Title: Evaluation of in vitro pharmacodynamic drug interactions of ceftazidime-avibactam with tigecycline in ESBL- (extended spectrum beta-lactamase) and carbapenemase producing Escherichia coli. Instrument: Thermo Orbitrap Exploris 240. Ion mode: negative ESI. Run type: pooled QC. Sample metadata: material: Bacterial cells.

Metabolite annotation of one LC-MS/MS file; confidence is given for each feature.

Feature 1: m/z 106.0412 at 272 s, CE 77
106.041 999 C5H4N3- (precursor)
41.015 364
65.015 66 C3HN2- (loss of C2H3N)
64.019 51 C4H2N- (loss of CH2N2)
55.919 19
80.956 18
87.053 18
58.970 17
85.057 17
-> Ion C5H4N3-, likely [M-H]- of C5H5N3; structure open.
Ranked candidates for C5H5N3 [M-H]-: 5-ethynyl-1H-imidazol-2-amine, C#Cc1cnc(N)[nH]1: 0.11; CC(CC#N)=NC#N (in silico): 0.04; something else: 0.85

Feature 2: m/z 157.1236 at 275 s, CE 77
59.014 999 C2H3O2- (loss of C7H14)
157.123 494 C9H17O2- (precursor)
112.923 144
-> Ion C9H17O2-, likely [M-H]- of C9H18O2; structure open.
Ranked candidates for C9H18O2 [M-H]-: 3-ethyl-3,4-dimethylpentanoic acid, CCC(C)(CC(=O)O)C(C)C: 0.04; 3,5,5-trimethyl-hexanoic acid, CC(CC(=O)O)CC(C)(C)C: 0.04; Heptyl acetate, CCCCCCCOC(C)=O: 0.04; something else: 0.88

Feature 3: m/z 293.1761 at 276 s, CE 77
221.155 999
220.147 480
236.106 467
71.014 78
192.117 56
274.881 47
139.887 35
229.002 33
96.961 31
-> Not annotated.

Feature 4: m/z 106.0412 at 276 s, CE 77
106.041 999 C5H4N3- (precursor)
41.015 656
65.015 144 C3HN2- (loss of C2H3N)
64.019 96 C4H2N- (loss of CH2N2)
46.055 68
53.013 54
-> Ion C5H4N3-, likely [M-H]- of C5H5N3; structure open.
Ranked candidates for C5H5N3 [M-H]-: 5-ethynyl-1H-imidazol-2-amine, C#Cc1cnc(N)[nH]1: 0.11; CC(CC#N)=NC#N (in silico): 0.04; something else: 0.85

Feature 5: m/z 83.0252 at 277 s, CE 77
83.025 999 C3H3N2O- (precursor)
41.015 416
40.007 91
68.002 75 C2N2O-•
-> Ion C3H3N2O-, likely [M-H]- of C3H4N2O; structure open.
Ranked candidates for C3H4N2O [M-H]-: N-cyanoacetamide, CC(=O)NC#N: 0.43; something else: 0.57

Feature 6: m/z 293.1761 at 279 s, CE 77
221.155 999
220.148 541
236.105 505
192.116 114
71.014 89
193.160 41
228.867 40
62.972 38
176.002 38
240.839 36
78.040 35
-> Unknown.

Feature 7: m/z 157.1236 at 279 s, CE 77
59.014 999 C2H3O2- (loss of C7H14)
157.124 554 C9H17O2- (precursor)
112.923 172
130.041 102
-> Ion C9H17O2-, likely [M-H]- of C9H18O2; structure open.
Ranked candidates for C9H18O2 [M-H]-: 3,5,5-trimethyl-hexanoic acid, CC(CC(=O)O)CC(C)(C)C: 0.33; Heptyl acetate, CCCCCCCOC(C)=O: 0.03; something else: 0.64

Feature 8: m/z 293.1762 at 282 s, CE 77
221.155 999 C14H21O2- (loss of C3H4O2)
236.106 554 C13H16O4-•
220.147 470 C14H20O2-•
192.116 89
51.898 39
139.171 37
-> Formula only (level 4): ion C17H25O4-; adduct uncertain.

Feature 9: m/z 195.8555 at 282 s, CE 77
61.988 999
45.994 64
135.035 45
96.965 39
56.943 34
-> Not annotated.

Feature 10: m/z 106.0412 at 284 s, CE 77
106.041 999 C5H4N3- (precursor)
41.015 233
65.015 54 C3HN2- (loss of C2H3N)
64.020 49 C4H2N- (loss of CH2N2)
90.994 18
-> Ion formula C5H4N3-; adduct and structure open.

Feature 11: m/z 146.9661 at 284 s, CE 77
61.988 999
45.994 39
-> No confident match or formula.

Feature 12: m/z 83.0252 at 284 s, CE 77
83.025 999 C3H3N2O- (precursor)
41.015 379
68.002 74 C2N2O-•
44.998 57
-> Ion formula C3H3N2O-; adduct and structure open.

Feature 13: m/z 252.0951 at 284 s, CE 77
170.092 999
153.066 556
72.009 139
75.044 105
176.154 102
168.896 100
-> Not annotated.

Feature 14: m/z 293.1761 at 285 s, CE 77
221.155 999 C14H21O2- (loss of C3H4O2)
236.106 627 C13H16O4-•
220.147 545 C14H20O2-•
71.014 45 C3H3O2-
-> Ion C17H25O4-, likely [M-H]- of C17H26O4; structure open.
Ranked candidates for C17H26O4 [M-H]-: CC(C)(C)C1=CC(O)(CCC(=O)O)C=C(C(C)(C)C)C1=O: 0.37; CCOC(=O)C1=CC(O)(C(C)(C)C)C(=O)C(C(C)(C)C)=C1: 0.04; (3,5-ditert-butyl-4-hydroxyphenyl) 3-hydroxypropanoate, CC(C)(C)c1cc(OC(=O)CCO)cc(C(C)(C)C)c1O: 0.04; something else: 0.55

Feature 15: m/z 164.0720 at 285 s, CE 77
147.045 999 C9H7O2- (loss of NH3)
164.072 473 C9H10NO2- (precursor)
72.009 427 C2H2NO2- (loss of C7H8)
103.056 191 C8H7- (loss of CH3NO2)
148.929 99
-> C9H11NO2, seen as [M-H]-; assigned to Phenylalanine, NC(Cc1ccccc1)C(=O)O. Likely class: Carboxylic acids and derivatives.
Ranked candidates for C9H11NO2 [M-H]-: Phenylalanine, NC(Cc1ccccc1)C(=O)O: 0.96; something else: 0.04

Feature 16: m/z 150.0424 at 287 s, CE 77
133.016 999
150.043 681 C5H4N5O- (precursor)
66.010 327
108.020 181 C4H2N3O- (loss of CH2N2)
41.015 90
107.036 81 C4H3N4- (loss of HNCO)
126.031 75
105.955 42
101.914 39
128.893 38
-> Neutral formula C5H5N5O ([M-H]-); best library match guanine, SMILES Nc1nc(=O)c2[nH]cnc2[nH]1. A positional isomer or stereoisomer could give the same spectrum. Class: Imidazopyrimidines.

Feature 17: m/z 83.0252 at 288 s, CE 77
83.025 999 C3H3N2O- (precursor)
41.015 445
40.007 96
68.001 78 C2N2O-•
-> Ion C3H3N2O-, likely [M-H]- of C3H4N2O; structure open.
Ranked candidates for C3H4N2O [M-H]-: N-cyanoacetamide, CC(=O)NC#N: 0.43; something else: 0.57

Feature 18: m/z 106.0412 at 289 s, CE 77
106.041 999 C5H4N3- (precursor)
41.015 719
65.015 139 C3HN2- (loss of C2H3N)
64.019 84 C4H2N- (loss of CH2N2)
66.048 78
73.050 74
-> Ion C5H4N3-, likely [M-H]- of C5H5N3; structure open.
Ranked candidates for C5H5N3 [M-H]-: 5-ethynyl-1H-imidazol-2-amine, C#Cc1cnc(N)[nH]1: 0.11; CC(CC#N)=NC#N (in silico): 0.04; something else: 0.85

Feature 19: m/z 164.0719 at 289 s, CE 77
147.045 999 C9H7O2- (loss of NH3)
164.072 566 C9H10NO2- (precursor)
72.009 527 C2H2NO2- (loss of C7H8)
103.056 152 C8H7- (loss of CH3NO2)
91.055 78 C7H7- (*Cc1ccccc1)
130.042 52
105.893 49
130.129 47
90.123 44
95.973 43
-> C9H11NO2, seen as [M-H]-; assigned to Phenylalanine, NC(Cc1ccccc1)C(=O)O. Likely class: Carboxylic acids and derivatives.
Ranked candidates for C9H11NO2 [M-H]-: Phenylalanine, NC(Cc1ccccc1)C(=O)O: 0.96; something else: 0.04

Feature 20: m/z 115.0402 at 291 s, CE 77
71.051 999 C4H7O- (loss of CO2)
115.040 603 C5H7O3- (precursor)
43.019 243 C2H3O- (loss of C3H4O2)
50.048 229
92.932 197
-> Ion C5H7O3-, likely [M-H]- of C5H8O3; structure open.
Ranked candidates for C5H8O3 [M-H]-: 3-(hydroxymethyl)but-3-enoic acid, C=C(CO)CC(=O)O (in silico): 0.07; 4-hydroxypent-2-enoic acid, CC(O)C=CC(=O)O: 0.07; 2-methyl-4-oxobutanoic acid, CC(CC=O)C(=O)O: 0.04; something else: 0.82

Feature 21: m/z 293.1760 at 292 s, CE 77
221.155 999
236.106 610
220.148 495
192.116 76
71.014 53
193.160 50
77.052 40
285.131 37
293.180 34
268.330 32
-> No annotation.

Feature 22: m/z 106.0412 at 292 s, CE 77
106.041 999 C5H4N3- (precursor)
41.015 686
65.015 167 C3HN2- (loss of C2H3N)
64.019 107 C4H2N- (loss of CH2N2)
-> Ion C5H4N3-, likely [M-H]- of C5H5N3; structure open.
Ranked candidates for C5H5N3 [M-H]-: 5-ethynyl-1H-imidazol-2-amine, C#Cc1cnc(N)[nH]1: 0.11; CC(CC#N)=NC#N (in silico): 0.04; something else: 0.85

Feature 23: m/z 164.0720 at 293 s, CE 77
147.046 999 C9H7O2- (loss of NH3)
164.072 621 C9H10NO2- (precursor)
72.009 459 C2H2NO2- (loss of C7H8)
103.055 159 C8H7- (loss of CH3NO2)
91.056 92 C7H7- (*Cc1ccccc1)
-> C9H11NO2, seen as [M-H]-; assigned to Phenylalanine, NC(Cc1ccccc1)C(=O)O. Likely class: Carboxylic acids and derivatives.
Ranked candidates for C9H11NO2 [M-H]-: Phenylalanine, NC(Cc1ccccc1)C(=O)O: 0.97; something else: 0.03

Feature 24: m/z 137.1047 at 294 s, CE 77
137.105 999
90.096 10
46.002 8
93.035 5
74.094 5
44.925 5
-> No annotation.

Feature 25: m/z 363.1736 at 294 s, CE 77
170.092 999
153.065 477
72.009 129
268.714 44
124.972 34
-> No annotation.

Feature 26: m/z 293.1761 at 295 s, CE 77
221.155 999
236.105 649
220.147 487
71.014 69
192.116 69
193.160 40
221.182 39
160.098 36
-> Unknown.

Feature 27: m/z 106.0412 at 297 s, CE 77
106.041 999 C5H4N3- (precursor)
41.015 415
65.015 105 C3HN2- (loss of C2H3N)
64.019 102 C4H2N- (loss of CH2N2)
91.969 23
-> Ion formula C5H4N3-; adduct and structure open.

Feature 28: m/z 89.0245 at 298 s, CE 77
89.025 999 C3H5O3- (precursor)
43.019 337 C2H3O- (loss of CH2O2)
54.066 92
63.050 88
57.976 84
-> Ion formula C3H5O3-; adduct and structure open.

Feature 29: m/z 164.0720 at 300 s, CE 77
147.045 999 C9H7O2- (loss of NH3)
164.072 699 C9H10NO2- (precursor)
72.009 383 C2H2NO2- (loss of C7H8)
91.056 69 C7H7- (*Cc1ccccc1)
103.056 38
-> C9H11NO2, seen as [M-H]-; assigned to Phenylalanine, NC(Cc1ccccc1)C(=O)O. Likely class: Carboxylic acids and derivatives.
Ranked candidates for C9H11NO2 [M-H]-: Phenylalanine, NC(Cc1ccccc1)C(=O)O: 0.97; something else: 0.03

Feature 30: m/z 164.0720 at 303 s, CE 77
147.045 999 C9H7O2- (loss of NH3)
164.072 667 C9H10NO2- (precursor)
72.009 385 C2H2NO2- (loss of C7H8)
91.056 50 C7H7- (*Cc1ccccc1)
-> C9H11NO2, seen as [M-H]-; assigned to Phenylalanine, NC(Cc1ccccc1)C(=O)O. Likely class: Carboxylic acids and derivatives.
Ranked candidates for C9H11NO2 [M-H]-: Phenylalanine, NC(Cc1ccccc1)C(=O)O: 0.97; something else: 0.03
